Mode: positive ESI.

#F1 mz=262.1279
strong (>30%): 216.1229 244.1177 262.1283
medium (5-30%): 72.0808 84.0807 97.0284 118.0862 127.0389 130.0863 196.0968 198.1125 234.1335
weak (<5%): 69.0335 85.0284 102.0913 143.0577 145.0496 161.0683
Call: Composition C11H20NO6+; not identified further. Eluted at 160 s.
Structure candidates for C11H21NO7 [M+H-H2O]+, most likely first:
  N-(1-Deoxy-1-fructosyl)valine, CC(C)C(NCC1(O)OC(CO)C(O)C1O)C(=O)O, p=0.15
  CC(C)C(NCC(=O)C(O)C(O)C(O)CO)C(=O)O, p=0.10
  N-(1-deoxy-fructopyranos-1-yl)-valine betaine, CC(C)C(NCC1(O)OCC(O)C(O)C1O)C(=O)O, p=0.04
  something else, p=0.71
Peak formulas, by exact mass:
  m/z 262.1283 precursor
  m/z 244.1177 C11H18NO5+ (H2O lost)
  m/z 234.1335 C10H20NO5+ (CO lost)
  m/z 216.1229 C10H18NO4+ (CH2O2 lost)
  m/z 198.1125 C10H16NO3+ (CH2O2 + H2O lost)
  m/z 196.0968 C10H14NO3+ (CH6O3 lost)
  m/z 130.0863 C6H12NO2+
  m/z 127.0389 C6H7O3+
  m/z 118.0862 C5H12NO2+
  m/z 102.0913 C5H12NO+
  m/z 97.0284 C5H5O2+
  m/z 84.0807 C5H10N+
  m/z 72.0808 C4H10N+

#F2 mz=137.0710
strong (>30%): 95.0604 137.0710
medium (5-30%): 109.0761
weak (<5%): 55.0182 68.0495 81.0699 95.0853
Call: Composition C7H9N2O+; not identified further. Eluted at 161 s.
Peak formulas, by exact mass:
  m/z 137.0710 precursor
  m/z 109.0761 C6H9N2+ (CO lost)
  m/z 95.0604 C5H7N2+ (C2H2O lost)

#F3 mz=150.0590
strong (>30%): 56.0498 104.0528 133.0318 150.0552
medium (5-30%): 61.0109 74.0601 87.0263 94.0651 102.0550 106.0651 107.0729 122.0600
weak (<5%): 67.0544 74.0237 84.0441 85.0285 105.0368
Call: Composition C5H12NO2S+; not identified further. Eluted at 161 s.
Peak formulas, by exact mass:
  m/z 133.0318 C5H9O2S+ (NH3 lost)
  m/z 104.0528 C4H10NS+ (CH2O2 lost)
  m/z 102.0550 C4H8NO2+ (CH4S lost)
  m/z 87.0263 C4H7S+ (CH5NO2 lost)
  m/z 74.0601 C3H8NO+ (C2H4OS lost)
  m/z 61.0109 C2H5S+ (C3H7NO2 lost)
  m/z 56.0498 C3H6N+ (C2H6O2S lost)

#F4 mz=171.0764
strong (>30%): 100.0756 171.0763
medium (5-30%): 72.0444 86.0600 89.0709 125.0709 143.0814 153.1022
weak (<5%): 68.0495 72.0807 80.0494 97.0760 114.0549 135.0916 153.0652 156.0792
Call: Likely formula C7H10N2O3 ([M+H]+, ion C7H11N2O3+). Eluted at 161 s.
Peak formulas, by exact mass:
  m/z 171.0763 precursor
  m/z 143.0814 C6H11N2O2+ (CO lost)
  m/z 125.0709 C6H9N2O+ (CH2O2 lost)
  m/z 100.0756 C5H10NO+ (C2HNO2 lost)
  m/z 97.0760 C5H9N2+ (C2H2O3 lost)
  m/z 89.0709 C3H9N2O+ (C4H2O2 lost)
  m/z 86.0600 C4H8NO+ (C3H3NO2 lost)
  m/z 72.0444 C3H6NO+ (C4H5NO2 lost)

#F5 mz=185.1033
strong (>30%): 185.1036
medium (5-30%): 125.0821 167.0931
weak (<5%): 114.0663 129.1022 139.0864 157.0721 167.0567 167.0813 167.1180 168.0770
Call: Composition C7H13N4O2+; not identified further. Eluted at 161 s.
Peak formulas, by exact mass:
  m/z 185.1036 precursor
  m/z 167.0931 C7H11N4O+ (H2O lost)
  m/z 157.0721 C5H9N4O2+ (C2H4 lost)
  m/z 125.0821 C5H9N4+ (C2H4O2 lost)

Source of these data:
Organism: Homo sapiens
Sample metadata: material: stool; method: LC-MS/MS positive, data-dependent MS2 setting IE1; treatment: omnivore diet; extract: lyophilized
Title: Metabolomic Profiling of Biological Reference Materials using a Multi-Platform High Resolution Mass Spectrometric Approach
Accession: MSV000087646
